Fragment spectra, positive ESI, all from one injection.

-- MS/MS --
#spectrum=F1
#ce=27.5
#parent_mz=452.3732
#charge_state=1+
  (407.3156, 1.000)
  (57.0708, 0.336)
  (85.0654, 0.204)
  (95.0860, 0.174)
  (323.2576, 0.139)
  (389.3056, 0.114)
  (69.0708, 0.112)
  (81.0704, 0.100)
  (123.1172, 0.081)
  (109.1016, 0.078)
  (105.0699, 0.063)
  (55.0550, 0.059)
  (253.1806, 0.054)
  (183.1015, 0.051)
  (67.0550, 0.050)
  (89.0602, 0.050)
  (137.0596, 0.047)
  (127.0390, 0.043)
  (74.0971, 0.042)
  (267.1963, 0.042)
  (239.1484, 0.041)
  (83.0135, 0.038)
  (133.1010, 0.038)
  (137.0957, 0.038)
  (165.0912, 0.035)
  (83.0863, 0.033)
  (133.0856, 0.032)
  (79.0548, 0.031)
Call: Likely formula C27H46O4 ([M+NH4]+, ion C27H50NO4+). Confidence 0.92.
Peak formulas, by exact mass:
m/z 55.0550 C4H7+
m/z 57.0708 C4H9+
m/z 67.0550 C5H7+
m/z 69.0708 C5H9+
m/z 81.0704 C6H9+
m/z 85.0654 C5H9O+
m/z 95.0860 C7H11+
m/z 105.0699 C8H9+
m/z 109.1016 C8H13+
m/z 123.1172 C9H15+
m/z 127.0390 C6H7O3+
m/z 137.0596 C8H9O2+
m/z 183.1015 C10H15O3+
m/z 253.1806 C15H25O3+
m/z 267.1963 C16H27O3+
m/z 389.3056 C25H41O3+
m/z 407.3156 C25H43O4+

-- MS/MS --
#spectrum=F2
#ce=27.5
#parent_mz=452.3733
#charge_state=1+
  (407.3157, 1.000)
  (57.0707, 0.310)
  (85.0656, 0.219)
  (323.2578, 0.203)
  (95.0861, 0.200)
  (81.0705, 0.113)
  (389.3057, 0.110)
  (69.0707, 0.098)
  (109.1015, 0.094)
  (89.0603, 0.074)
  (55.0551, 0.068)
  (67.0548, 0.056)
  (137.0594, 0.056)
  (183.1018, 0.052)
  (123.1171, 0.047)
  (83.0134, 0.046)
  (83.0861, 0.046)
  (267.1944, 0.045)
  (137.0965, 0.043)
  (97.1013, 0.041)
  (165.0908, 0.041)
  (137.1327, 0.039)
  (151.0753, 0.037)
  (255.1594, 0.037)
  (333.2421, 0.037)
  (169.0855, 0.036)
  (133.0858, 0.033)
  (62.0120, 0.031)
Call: Likely formula C27H46O4 ([M+NH4]+, ion C27H50NO4+). Confidence 0.93.
Peak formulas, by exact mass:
m/z 55.0551 C4H7+
m/z 57.0707 C4H9+
m/z 67.0548 C5H7+
m/z 69.0707 C5H9+
m/z 81.0705 C6H9+
m/z 83.0134 C4H3O2+
m/z 83.0861 C6H11+
m/z 85.0656 C5H9O+
m/z 95.0861 C7H11+
m/z 97.1013 C7H13+
m/z 109.1015 C8H13+
m/z 123.1171 C9H15+
m/z 137.0594 C8H9O2+
m/z 137.0965 C9H13O+
m/z 165.0908 C10H13O2+
m/z 183.1018 C10H15O3+
m/z 323.2578 C20H35O3+
m/z 389.3057 C25H41O3+
m/z 407.3157 C25H43O4+

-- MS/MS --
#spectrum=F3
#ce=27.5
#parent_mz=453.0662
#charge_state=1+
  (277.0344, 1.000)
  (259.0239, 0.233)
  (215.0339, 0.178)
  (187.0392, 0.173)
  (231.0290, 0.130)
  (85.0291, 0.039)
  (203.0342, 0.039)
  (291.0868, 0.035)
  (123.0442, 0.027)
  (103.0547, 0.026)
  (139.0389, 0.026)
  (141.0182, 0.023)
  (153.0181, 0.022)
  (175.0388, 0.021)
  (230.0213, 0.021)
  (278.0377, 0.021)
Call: The ion is C19H17O13+. Confidence 0.91.
Peak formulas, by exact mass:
m/z 187.0392 C11H7O3+
m/z 215.0339 C12H7O4+
m/z 231.0290 C12H7O5+
m/z 259.0239 C13H7O6+
m/z 277.0344 C13H9O7+

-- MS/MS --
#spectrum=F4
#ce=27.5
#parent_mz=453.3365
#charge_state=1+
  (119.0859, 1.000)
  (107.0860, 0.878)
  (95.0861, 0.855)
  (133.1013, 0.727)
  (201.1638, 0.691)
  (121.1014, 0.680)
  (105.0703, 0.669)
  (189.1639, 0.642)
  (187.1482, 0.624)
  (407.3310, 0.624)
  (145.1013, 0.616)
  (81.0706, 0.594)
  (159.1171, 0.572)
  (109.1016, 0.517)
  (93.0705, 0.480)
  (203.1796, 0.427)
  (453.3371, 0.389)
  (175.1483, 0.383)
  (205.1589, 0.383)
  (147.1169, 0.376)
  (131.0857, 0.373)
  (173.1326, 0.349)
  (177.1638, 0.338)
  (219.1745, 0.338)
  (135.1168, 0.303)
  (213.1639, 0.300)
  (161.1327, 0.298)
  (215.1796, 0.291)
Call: The ion is C30H45O3+. Class: Prenol lipids. Confidence 1.00.
Peak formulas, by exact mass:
m/z 81.0706 C6H9+
m/z 93.0705 C7H9+
m/z 95.0861 C7H11+
m/z 105.0703 C8H9+
m/z 107.0860 C8H11+
m/z 109.1016 C8H13+
m/z 119.0859 C9H11+
m/z 121.1014 C9H13+
m/z 131.0857 C10H11+
m/z 133.1013 C10H13+
m/z 135.1168 C10H15+
m/z 145.1013 C11H13+
m/z 147.1169 C11H15+
m/z 159.1171 C12H15+
m/z 161.1327 C12H17+
m/z 173.1326 C13H17+
m/z 175.1483 C13H19+
m/z 177.1638 C13H21+
m/z 187.1482 C14H19+
m/z 189.1639 C14H21+
m/z 201.1638 C15H21+
m/z 203.1796 C15H23+
m/z 205.1589 C14H21O+
m/z 213.1639 C16H21+
m/z 215.1796 C16H23+
m/z 219.1745 C15H23O+
m/z 407.3310 C29H43O+
m/z 453.3371 precursor

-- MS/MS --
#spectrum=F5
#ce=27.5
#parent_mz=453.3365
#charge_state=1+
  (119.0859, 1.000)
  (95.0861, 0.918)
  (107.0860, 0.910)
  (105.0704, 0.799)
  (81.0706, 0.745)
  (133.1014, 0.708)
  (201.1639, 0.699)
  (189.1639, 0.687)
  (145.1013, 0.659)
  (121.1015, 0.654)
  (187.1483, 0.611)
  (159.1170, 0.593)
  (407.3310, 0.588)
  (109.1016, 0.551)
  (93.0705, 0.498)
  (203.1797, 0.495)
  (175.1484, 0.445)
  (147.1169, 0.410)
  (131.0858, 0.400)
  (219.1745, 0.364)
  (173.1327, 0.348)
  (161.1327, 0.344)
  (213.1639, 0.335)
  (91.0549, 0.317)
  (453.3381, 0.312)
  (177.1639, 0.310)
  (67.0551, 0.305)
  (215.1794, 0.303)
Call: The ion is C30H45O3+. Class: Prenol lipids. Confidence 1.00.
Peak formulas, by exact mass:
m/z 67.0551 C5H7+
m/z 81.0706 C6H9+
m/z 91.0549 C7H7+
m/z 93.0705 C7H9+
m/z 95.0861 C7H11+
m/z 105.0704 C8H9+
m/z 107.0860 C8H11+
m/z 109.1016 C8H13+
m/z 119.0859 C9H11+
m/z 121.1015 C9H13+
m/z 131.0858 C10H11+
m/z 133.1014 C10H13+
m/z 145.1013 C11H13+
m/z 147.1169 C11H15+
m/z 159.1170 C12H15+
m/z 161.1327 C12H17+
m/z 173.1327 C13H17+
m/z 175.1484 C13H19+
m/z 177.1639 C13H21+
m/z 187.1483 C14H19+
m/z 189.1639 C14H21+
m/z 201.1639 C15H21+
m/z 203.1797 C15H23+
m/z 213.1639 C16H21+
m/z 215.1794 C16H23+
m/z 219.1745 C15H23O+
m/z 407.3310 C29H43O+
m/z 453.3381 precursor

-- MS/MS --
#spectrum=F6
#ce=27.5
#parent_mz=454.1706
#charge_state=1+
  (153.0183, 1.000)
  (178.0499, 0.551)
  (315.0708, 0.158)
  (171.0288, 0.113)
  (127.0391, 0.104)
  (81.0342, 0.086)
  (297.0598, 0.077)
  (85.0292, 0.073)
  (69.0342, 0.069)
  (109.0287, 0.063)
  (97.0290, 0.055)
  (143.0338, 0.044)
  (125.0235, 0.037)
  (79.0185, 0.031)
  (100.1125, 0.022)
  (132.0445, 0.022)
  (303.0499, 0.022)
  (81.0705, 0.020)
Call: The ion is C21H28NO10+. Confidence 1.00.
Peak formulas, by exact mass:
m/z 69.0342 C4H5O+
m/z 81.0342 C5H5O+
m/z 85.0292 C4H5O2+
m/z 97.0290 C5H5O2+
m/z 109.0287 C6H5O2+
m/z 127.0391 C6H7O3+
m/z 143.0338 C6H7O4+
m/z 153.0183 C7H5O4+
m/z 171.0288 C7H7O5+
m/z 178.0499 C9H8NO3+
m/z 315.0708 C13H15O9+

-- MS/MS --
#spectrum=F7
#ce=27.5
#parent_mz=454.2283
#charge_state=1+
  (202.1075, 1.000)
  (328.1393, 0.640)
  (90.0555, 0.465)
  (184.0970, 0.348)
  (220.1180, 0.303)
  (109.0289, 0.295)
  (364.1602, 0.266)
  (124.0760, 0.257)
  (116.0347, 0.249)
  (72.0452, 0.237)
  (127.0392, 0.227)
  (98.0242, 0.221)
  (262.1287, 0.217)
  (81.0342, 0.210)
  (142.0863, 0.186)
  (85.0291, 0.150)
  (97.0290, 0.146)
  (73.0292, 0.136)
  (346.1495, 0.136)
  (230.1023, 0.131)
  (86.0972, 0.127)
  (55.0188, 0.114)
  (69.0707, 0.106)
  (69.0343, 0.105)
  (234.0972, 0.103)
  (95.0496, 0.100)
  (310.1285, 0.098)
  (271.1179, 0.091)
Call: Likely formula C19H35NO11 ([M+H]+, ion C19H36NO11+). Confidence 0.95.
Peak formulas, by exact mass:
m/z 55.0188 C3H3O+
m/z 69.0343 C4H5O+
m/z 69.0707 C5H9+
m/z 72.0452 C3H6NO+
m/z 73.0292 C3H5O2+
m/z 81.0342 C5H5O+
m/z 85.0291 C4H5O2+
m/z 86.0972 C5H12N+
m/z 90.0555 C3H8NO2+
m/z 95.0496 C6H7O+
m/z 97.0290 C5H5O2+
m/z 98.0242 C4H4NO2+
m/z 109.0289 C6H5O2+
m/z 116.0347 C4H6NO3+
m/z 124.0760 C7H10NO+
m/z 127.0392 C6H7O3+
m/z 142.0863 C7H12NO2+
m/z 184.0970 C9H14NO3+
m/z 202.1075 C9H16NO4+
m/z 220.1180 C9H18NO5+
m/z 230.1023 C10H16NO5+
m/z 234.0972 C9H16NO6+
m/z 262.1287 C11H20NO6+
m/z 364.1602 C15H26NO9+

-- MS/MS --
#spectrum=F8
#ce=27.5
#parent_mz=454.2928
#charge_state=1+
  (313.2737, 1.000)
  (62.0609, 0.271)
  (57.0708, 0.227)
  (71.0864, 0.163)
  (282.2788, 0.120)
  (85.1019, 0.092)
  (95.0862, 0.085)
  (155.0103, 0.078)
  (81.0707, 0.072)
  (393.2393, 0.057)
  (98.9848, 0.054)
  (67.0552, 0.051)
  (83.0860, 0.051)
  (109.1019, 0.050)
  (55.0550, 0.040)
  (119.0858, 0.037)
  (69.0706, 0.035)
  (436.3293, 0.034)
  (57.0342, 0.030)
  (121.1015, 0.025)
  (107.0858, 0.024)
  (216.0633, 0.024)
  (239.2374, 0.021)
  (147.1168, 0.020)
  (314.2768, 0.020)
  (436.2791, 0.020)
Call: Lipid: LPE 16:0 (C21H44NO7P, [M+H]+).
Peak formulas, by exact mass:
m/z 55.0550 C4H7+
m/z 57.0708 C4H9+
m/z 62.0609 C2H8NO+
m/z 67.0552 C5H7+
m/z 71.0864 C5H11+
m/z 81.0707 C6H9+
m/z 83.0860 C6H11+
m/z 85.1019 C6H13+
m/z 95.0862 C7H11+
m/z 98.9848 H4O4P+
m/z 109.1019 C8H13+
m/z 155.0103 C3H8O5P+
m/z 282.2788 C18H36NO+
m/z 313.2737 C19H37O3+

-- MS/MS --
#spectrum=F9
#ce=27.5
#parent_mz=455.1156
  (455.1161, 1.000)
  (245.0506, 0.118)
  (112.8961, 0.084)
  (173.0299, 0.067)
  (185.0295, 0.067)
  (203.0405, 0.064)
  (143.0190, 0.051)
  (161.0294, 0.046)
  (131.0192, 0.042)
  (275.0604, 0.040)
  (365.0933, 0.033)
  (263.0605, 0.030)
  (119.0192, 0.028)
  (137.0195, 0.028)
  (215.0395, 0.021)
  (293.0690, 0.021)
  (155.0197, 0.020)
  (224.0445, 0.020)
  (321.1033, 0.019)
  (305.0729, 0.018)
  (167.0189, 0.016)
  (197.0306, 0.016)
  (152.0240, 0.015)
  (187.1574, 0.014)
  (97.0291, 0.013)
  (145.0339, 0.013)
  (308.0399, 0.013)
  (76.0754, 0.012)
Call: Unassigned.

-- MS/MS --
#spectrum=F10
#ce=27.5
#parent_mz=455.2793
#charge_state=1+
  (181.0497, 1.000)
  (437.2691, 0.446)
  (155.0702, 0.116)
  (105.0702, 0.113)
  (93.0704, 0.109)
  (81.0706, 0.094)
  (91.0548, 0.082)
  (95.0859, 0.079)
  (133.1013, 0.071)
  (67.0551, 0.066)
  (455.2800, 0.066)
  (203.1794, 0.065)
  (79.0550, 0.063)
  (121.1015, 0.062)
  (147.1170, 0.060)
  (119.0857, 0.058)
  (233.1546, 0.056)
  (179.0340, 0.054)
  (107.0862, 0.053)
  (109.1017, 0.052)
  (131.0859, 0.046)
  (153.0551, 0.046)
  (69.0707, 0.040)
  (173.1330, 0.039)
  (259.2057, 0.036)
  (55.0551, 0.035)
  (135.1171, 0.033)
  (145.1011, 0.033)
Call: The ion is C28H39O5+. Confidence 1.00.
Peak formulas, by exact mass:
m/z 67.0551 C5H7+
m/z 69.0707 C5H9+
m/z 79.0550 C6H7+
m/z 81.0706 C6H9+
m/z 91.0548 C7H7+
m/z 93.0704 C7H9+
m/z 95.0859 C7H11+
m/z 105.0702 C8H9+
m/z 107.0862 C8H11+
m/z 109.1017 C8H13+
m/z 119.0857 C9H11+
m/z 121.1015 C9H13+
m/z 131.0859 C10H11+
m/z 133.1013 C10H13+
m/z 147.1170 C11H15+
m/z 153.0551 C8H9O3+
m/z 155.0702 C8H11O3+
m/z 179.0340 C9H7O4+
m/z 181.0497 C9H9O4+
m/z 203.1794 C15H23+
m/z 233.1546 C15H21O2+
m/z 437.2691 C28H37O4+
m/z 455.2800 precursor

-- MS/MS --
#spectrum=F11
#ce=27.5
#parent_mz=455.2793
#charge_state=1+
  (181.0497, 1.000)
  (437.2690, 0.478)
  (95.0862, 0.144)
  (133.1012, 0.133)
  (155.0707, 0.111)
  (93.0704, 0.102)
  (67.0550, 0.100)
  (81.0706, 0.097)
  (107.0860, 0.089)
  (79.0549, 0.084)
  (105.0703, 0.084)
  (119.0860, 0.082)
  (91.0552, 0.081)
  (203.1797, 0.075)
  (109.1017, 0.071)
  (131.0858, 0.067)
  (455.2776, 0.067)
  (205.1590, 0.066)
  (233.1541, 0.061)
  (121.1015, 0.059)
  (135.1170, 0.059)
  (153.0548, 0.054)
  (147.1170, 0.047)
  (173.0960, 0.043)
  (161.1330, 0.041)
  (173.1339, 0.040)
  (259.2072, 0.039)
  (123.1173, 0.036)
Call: The ion is C28H39O5+. Confidence 1.00.
Peak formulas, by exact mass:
m/z 67.0550 C5H7+
m/z 79.0549 C6H7+
m/z 81.0706 C6H9+
m/z 91.0552 C7H7+
m/z 93.0704 C7H9+
m/z 95.0862 C7H11+
m/z 105.0703 C8H9+
m/z 107.0860 C8H11+
m/z 109.1017 C8H13+
m/z 119.0860 C9H11+
m/z 121.1015 C9H13+
m/z 131.0858 C10H11+
m/z 133.1012 C10H13+
m/z 135.1170 C10H15+
m/z 147.1170 C11H15+
m/z 153.0548 C8H9O3+
m/z 155.0707 C8H11O3+
m/z 161.1330 C12H17+
m/z 173.0960 C12H13O+
m/z 181.0497 C9H9O4+
m/z 203.1797 C15H23+
m/z 205.1590 C14H21O+
m/z 233.1541 C15H21O2+
m/z 437.2690 C28H37O4+
m/z 455.2776 precursor

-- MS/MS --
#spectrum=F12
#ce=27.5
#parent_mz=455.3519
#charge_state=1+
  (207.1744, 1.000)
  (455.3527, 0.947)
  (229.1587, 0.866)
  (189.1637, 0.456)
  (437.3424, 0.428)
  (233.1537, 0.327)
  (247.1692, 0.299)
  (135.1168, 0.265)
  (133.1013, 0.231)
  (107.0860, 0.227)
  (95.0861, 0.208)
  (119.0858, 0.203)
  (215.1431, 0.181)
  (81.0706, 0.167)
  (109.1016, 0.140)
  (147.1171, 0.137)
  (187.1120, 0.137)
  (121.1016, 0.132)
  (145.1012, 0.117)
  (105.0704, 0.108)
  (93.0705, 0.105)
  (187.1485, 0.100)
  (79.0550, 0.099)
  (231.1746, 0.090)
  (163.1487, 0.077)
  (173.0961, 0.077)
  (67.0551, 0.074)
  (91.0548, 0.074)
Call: The ion is C30H47O3+. Class: Prenol lipids. Confidence 1.00.
Peak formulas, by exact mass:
m/z 67.0551 C5H7+
m/z 79.0550 C6H7+
m/z 81.0706 C6H9+
m/z 91.0548 C7H7+
m/z 93.0705 C7H9+
m/z 95.0861 C7H11+
m/z 105.0704 C8H9+
m/z 107.0860 C8H11+
m/z 109.1016 C8H13+
m/z 119.0858 C9H11+
m/z 121.1016 C9H13+
m/z 133.1013 C10H13+
m/z 135.1168 C10H15+
m/z 145.1012 C11H13+
m/z 147.1171 C11H15+
m/z 163.1487 C12H19+
m/z 173.0961 C12H13O+
m/z 187.1120 C13H15O+
m/z 187.1485 C14H19+
m/z 189.1637 C14H21+
m/z 207.1744 C14H23O+
m/z 215.1431 C15H19O+
m/z 229.1587 C16H21O+
m/z 231.1746 C16H23O+
m/z 233.1537 C15H21O2+
m/z 247.1692 C16H23O2+
m/z 437.3424 C30H45O2+
m/z 455.3527 precursor

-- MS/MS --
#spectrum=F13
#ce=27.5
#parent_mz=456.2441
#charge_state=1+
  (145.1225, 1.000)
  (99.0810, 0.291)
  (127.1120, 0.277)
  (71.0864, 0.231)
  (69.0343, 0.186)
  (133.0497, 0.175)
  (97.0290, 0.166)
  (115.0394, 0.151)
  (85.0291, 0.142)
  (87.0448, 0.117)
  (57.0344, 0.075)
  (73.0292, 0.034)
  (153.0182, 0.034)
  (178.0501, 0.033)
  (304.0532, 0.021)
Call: Likely formula C19H34O11 ([M+NH4]+, ion C19H38NO11+). Class: Fatty Acyls. Confidence 0.98.
Possible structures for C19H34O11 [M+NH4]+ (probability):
CCCCCC(=O)CCOC1OC(COC2OCC(O)(CO)C2O)C(O)C(O)C1O (in silico), p=0.09
CCCCCC(=O)CCOC1OC(CO)C(O)C(O)C1OC1OCC(O)(CO)C1O (in silico), p=0.03
something else, p=0.88
Peak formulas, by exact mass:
m/z 57.0344 C3H5O+
m/z 69.0343 C4H5O+
m/z 71.0864 C5H11+
m/z 85.0291 C4H5O2+
m/z 87.0448 C4H7O2+
m/z 97.0290 C5H5O2+
m/z 99.0810 C6H11O+
m/z 115.0394 C5H7O3+
m/z 127.1120 C8H15O+
m/z 133.0497 C5H9O4+
m/z 145.1225 C8H17O2+

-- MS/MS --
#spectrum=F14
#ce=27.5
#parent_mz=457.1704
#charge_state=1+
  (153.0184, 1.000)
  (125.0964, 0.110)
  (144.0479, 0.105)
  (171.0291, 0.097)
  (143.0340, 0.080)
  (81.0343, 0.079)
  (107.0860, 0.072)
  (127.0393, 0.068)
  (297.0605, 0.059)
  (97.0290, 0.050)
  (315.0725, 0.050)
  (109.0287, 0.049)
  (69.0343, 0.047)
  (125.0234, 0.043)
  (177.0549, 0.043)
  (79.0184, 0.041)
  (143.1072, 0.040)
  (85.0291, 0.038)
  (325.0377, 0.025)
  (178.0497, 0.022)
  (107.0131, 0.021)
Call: The ion is C21H29O11+. Confidence 0.96.
Peak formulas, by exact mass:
m/z 69.0343 C4H5O+
m/z 79.0184 C5H3O+
m/z 81.0343 C5H5O+
m/z 97.0290 C5H5O2+
m/z 107.0860 C8H11+
m/z 109.0287 C6H5O2+
m/z 125.0234 C6H5O3+
m/z 125.0964 C8H13O+
m/z 127.0393 C6H7O3+
m/z 143.0340 C6H7O4+
m/z 143.1072 C8H15O2+
m/z 153.0184 C7H5O4+
m/z 171.0291 C7H7O5+
m/z 177.0549 C10H9O3+
m/z 297.0605 C13H13O8+
m/z 315.0725 C13H15O9+

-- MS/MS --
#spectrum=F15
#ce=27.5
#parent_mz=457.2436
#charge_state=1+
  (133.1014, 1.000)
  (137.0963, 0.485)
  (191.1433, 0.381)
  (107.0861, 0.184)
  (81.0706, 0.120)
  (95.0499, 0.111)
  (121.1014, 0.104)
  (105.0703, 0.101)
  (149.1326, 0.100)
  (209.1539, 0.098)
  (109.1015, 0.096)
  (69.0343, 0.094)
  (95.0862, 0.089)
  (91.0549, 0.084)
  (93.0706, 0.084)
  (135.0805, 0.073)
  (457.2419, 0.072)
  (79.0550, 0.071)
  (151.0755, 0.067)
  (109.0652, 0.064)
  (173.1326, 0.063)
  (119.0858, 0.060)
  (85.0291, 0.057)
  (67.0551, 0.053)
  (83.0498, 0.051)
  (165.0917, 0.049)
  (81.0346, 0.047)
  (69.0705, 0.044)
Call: The ion is C23H37O9+. Confidence 0.99.
Peak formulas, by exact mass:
m/z 67.0551 C5H7+
m/z 69.0343 C4H5O+
m/z 69.0705 C5H9+
m/z 79.0550 C6H7+
m/z 81.0346 C5H5O+
m/z 81.0706 C6H9+
m/z 83.0498 C5H7O+
m/z 85.0291 C4H5O2+
m/z 91.0549 C7H7+
m/z 93.0706 C7H9+
m/z 95.0499 C6H7O+
m/z 95.0862 C7H11+
m/z 105.0703 C8H9+
m/z 107.0861 C8H11+
m/z 109.0652 C7H9O+
m/z 109.1015 C8H13+
m/z 119.0858 C9H11+
m/z 121.1014 C9H13+
m/z 133.1014 C10H13+
m/z 135.0805 C9H11O+
m/z 137.0963 C9H13O+
m/z 149.1326 C11H17+
m/z 151.0755 C9H11O2+
m/z 165.0917 C10H13O2+
m/z 173.1326 C13H17+
m/z 191.1433 C13H19O+
m/z 209.1539 C13H21O2+
m/z 457.2419 precursor

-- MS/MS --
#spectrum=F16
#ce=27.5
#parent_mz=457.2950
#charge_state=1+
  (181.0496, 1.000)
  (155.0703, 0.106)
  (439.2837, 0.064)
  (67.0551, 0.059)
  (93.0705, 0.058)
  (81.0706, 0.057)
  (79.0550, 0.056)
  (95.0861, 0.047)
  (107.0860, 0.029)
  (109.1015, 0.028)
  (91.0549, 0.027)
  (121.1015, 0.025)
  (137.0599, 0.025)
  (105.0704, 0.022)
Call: The ion is C28H41O5+. Confidence 1.00.
Peak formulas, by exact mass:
m/z 67.0551 C5H7+
m/z 79.0550 C6H7+
m/z 81.0706 C6H9+
m/z 93.0705 C7H9+
m/z 95.0861 C7H11+
m/z 155.0703 C8H11O3+
m/z 181.0496 C9H9O4+

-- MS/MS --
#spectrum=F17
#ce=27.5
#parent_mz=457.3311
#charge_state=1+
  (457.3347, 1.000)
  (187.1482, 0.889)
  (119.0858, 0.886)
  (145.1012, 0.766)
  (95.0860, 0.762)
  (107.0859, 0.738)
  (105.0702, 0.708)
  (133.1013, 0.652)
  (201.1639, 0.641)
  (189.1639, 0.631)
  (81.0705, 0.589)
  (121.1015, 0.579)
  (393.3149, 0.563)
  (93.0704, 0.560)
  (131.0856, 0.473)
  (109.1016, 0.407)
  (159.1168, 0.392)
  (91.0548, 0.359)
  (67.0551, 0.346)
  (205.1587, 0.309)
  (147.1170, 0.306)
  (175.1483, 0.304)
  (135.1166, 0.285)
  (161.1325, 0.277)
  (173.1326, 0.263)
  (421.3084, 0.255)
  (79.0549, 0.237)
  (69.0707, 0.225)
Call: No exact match. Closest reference: Asiatic Acid, CC1CCC2(C(=O)O)CCC3(C)C(=CCC4C5(C)CC(O)C(O)C(C)(CO)C5CCC43C)C2C1C ([M+H-H2O]+ 471.3469), shifted by -14.0157 (-CH2). 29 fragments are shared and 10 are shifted. Ion formula C29H45O4+. The scaffold is a hypothesis.
Peak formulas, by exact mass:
m/z 67.0551 C5H7+
m/z 69.0707 C5H9+
m/z 79.0549 C6H7+
m/z 81.0705 C6H9+
m/z 91.0548 C7H7+
m/z 93.0704 C7H9+
m/z 95.0860 C7H11+
m/z 105.0702 C8H9+
m/z 107.0859 C8H11+
m/z 109.1016 C8H13+
m/z 119.0858 C9H11+
m/z 121.1015 C9H13+
m/z 131.0856 C10H11+
m/z 133.1013 C10H13+
m/z 135.1166 C10H15+
m/z 145.1012 C11H13+
m/z 147.1170 C11H15+
m/z 159.1168 C12H15+
m/z 161.1325 C12H17+
m/z 173.1326 C13H17+
m/z 175.1483 C13H19+
m/z 187.1482 C14H19+
m/z 189.1639 C14H21+
m/z 201.1639 C15H21+
m/z 205.1587 C14H21O+
m/z 393.3149 C28H41O+
m/z 457.3347 precursor

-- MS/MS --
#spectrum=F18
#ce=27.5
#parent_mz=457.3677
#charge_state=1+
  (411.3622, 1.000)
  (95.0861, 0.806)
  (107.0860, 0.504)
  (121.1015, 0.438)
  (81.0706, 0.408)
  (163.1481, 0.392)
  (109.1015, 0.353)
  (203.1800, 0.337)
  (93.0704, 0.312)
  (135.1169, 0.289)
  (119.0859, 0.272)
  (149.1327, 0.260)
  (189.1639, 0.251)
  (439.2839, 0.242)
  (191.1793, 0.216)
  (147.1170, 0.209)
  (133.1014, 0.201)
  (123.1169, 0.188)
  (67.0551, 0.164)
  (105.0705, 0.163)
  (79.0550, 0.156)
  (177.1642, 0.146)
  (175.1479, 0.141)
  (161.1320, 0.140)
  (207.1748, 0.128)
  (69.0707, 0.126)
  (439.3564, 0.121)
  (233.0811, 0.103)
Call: Likely formula C30H48O3 ([M+H]+, ion C30H49O3+). Class: Prenol lipids. Confidence 0.95.
Possible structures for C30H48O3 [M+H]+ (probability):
Oleanolic acid, CC1(C)CCC2(C(=O)O)CCC3(C)C(=CCC4C5(C)CCC(O)C(C)(C)C5CCC43C)C2C1, p=0.30
Ursolic acid, CC1CCC2(C(=O)O)CCC3(C)C(=CCC4C5(C)CCC(O)C(C)(C)C5CCC43C)C2C1C, p=0.15
CC(C)=C1CCC2(C(=O)O)CCC3(C)C(CCC4C5(C)CCC(O)C(C)(C)C5CCC43C)C12, p=0.08
28-oxoallobetulin, CC1(C)CCC23CCC4(C)C(CCC5C6(C)CCC(O)C(C)(C)C6CCC54C)C2C1OC3=O, p=0.04
Maprounic acid, CC1(C)CCC2(C(=O)O)CC=C3C(C)(CCC4C3(C)CCC3C(C)(C)C(O)CCC43C)C2C1, p=0.03
something else, p=0.40
Peak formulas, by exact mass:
m/z 67.0551 C5H7+
m/z 69.0707 C5H9+
m/z 79.0550 C6H7+
m/z 81.0706 C6H9+
m/z 93.0704 C7H9+
m/z 95.0861 C7H11+
m/z 105.0705 C8H9+
m/z 107.0860 C8H11+
m/z 109.1015 C8H13+
m/z 119.0859 C9H11+
m/z 121.1015 C9H13+
m/z 123.1169 C9H15+
m/z 133.1014 C10H13+
m/z 135.1169 C10H15+
m/z 147.1170 C11H15+
m/z 149.1327 C11H17+
m/z 161.1320 C12H17+
m/z 163.1481 C12H19+
m/z 175.1479 C13H19+
m/z 177.1642 C13H21+
m/z 189.1639 C14H21+
m/z 191.1793 C14H23+
m/z 203.1800 C15H23+
m/z 207.1748 C14H23O+
m/z 411.3622 C29H47O+

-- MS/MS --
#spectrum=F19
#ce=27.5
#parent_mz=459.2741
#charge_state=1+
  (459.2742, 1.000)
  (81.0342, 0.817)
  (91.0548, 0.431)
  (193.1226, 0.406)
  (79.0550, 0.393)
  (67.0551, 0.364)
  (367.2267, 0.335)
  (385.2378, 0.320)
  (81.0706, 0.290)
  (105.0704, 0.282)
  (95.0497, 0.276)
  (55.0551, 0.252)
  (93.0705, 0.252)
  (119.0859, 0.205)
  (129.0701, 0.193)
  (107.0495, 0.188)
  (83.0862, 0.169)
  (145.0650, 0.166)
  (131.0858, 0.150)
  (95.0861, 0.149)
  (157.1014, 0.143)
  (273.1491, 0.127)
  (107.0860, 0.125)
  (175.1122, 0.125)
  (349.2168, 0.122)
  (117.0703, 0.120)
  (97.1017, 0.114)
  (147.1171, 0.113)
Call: The ion is C27H39O6+. Confidence 0.96.
Peak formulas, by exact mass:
m/z 55.0551 C4H7+
m/z 67.0551 C5H7+
m/z 79.0550 C6H7+
m/z 81.0342 C5H5O+
m/z 81.0706 C6H9+
m/z 83.0862 C6H11+
m/z 91.0548 C7H7+
m/z 93.0705 C7H9+
m/z 95.0497 C6H7O+
m/z 95.0861 C7H11+
m/z 97.1017 C7H13+
m/z 105.0704 C8H9+
m/z 107.0495 C7H7O+
m/z 107.0860 C8H11+
m/z 117.0703 C9H9+
m/z 119.0859 C9H11+
m/z 129.0701 C10H9+
m/z 131.0858 C10H11+
m/z 145.0650 C10H9O+
m/z 147.1171 C11H15+
m/z 157.1014 C12H13+
m/z 175.1122 C12H15O+
m/z 193.1226 C12H17O2+
m/z 273.1491 C17H21O3+
m/z 349.2168 C24H29O2+
m/z 367.2267 C24H31O3+
m/z 385.2378 C24H33O4+
m/z 459.2742 precursor

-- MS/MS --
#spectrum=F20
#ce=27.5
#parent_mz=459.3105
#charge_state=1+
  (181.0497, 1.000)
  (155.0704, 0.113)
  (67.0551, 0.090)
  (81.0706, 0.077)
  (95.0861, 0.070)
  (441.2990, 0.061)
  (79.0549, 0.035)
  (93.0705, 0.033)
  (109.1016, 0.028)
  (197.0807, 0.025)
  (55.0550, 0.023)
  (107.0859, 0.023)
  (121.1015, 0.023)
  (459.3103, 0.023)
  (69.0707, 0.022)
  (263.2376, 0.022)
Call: The ion is C28H43O5+. Confidence 1.00.
Peak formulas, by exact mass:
m/z 67.0551 C5H7+
m/z 81.0706 C6H9+
m/z 95.0861 C7H11+
m/z 155.0704 C8H11O3+
m/z 181.0497 C9H9O4+
m/z 459.3103 precursor

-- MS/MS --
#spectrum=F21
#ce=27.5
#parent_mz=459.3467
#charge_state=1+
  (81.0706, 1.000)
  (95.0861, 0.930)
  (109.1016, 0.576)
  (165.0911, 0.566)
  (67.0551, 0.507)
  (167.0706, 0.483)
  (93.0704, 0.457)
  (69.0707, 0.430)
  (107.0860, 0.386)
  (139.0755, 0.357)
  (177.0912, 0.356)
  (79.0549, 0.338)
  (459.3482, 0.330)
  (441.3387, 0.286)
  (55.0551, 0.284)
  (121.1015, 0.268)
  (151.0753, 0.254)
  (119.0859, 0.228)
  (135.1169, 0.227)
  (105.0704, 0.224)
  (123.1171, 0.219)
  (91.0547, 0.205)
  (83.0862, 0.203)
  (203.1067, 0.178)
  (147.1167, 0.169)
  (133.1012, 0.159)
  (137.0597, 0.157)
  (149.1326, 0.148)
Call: The ion is C29H47O4+. Confidence 0.99.
Peak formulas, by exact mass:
m/z 55.0551 C4H7+
m/z 67.0551 C5H7+
m/z 69.0707 C5H9+
m/z 79.0549 C6H7+
m/z 81.0706 C6H9+
m/z 83.0862 C6H11+
m/z 91.0547 C7H7+
m/z 93.0704 C7H9+
m/z 95.0861 C7H11+
m/z 105.0704 C8H9+
m/z 107.0860 C8H11+
m/z 109.1016 C8H13+
m/z 119.0859 C9H11+
m/z 121.1015 C9H13+
m/z 123.1171 C9H15+
m/z 133.1012 C10H13+
m/z 135.1169 C10H15+
m/z 137.0597 C8H9O2+
m/z 139.0755 C8H11O2+
m/z 147.1167 C11H15+
m/z 149.1326 C11H17+
m/z 151.0753 C9H11O2+
m/z 165.0911 C10H13O2+
m/z 167.0706 C9H11O3+
m/z 177.0912 C11H13O2+
m/z 203.1067 C13H15O2+
m/z 459.3482 precursor

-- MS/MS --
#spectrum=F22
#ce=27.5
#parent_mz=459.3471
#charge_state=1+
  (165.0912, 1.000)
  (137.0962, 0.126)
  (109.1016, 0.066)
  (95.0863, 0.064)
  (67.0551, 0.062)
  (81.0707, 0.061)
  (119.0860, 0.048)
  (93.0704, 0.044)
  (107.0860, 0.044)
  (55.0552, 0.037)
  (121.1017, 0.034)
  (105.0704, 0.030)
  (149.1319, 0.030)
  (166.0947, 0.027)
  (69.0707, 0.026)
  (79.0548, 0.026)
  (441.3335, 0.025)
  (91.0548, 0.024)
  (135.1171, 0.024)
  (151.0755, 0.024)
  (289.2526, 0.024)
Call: The ion is C29H47O4+. Class: Prenol lipids. Confidence 1.00.
Peak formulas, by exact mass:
m/z 67.0551 C5H7+
m/z 81.0707 C6H9+
m/z 93.0704 C7H9+
m/z 95.0863 C7H11+
m/z 107.0860 C8H11+
m/z 109.1016 C8H13+
m/z 119.0860 C9H11+
m/z 137.0962 C9H13O+
m/z 165.0912 C10H13O2+

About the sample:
Study organism: Syzygium hancei
Acquired on: Q Exactive
Title: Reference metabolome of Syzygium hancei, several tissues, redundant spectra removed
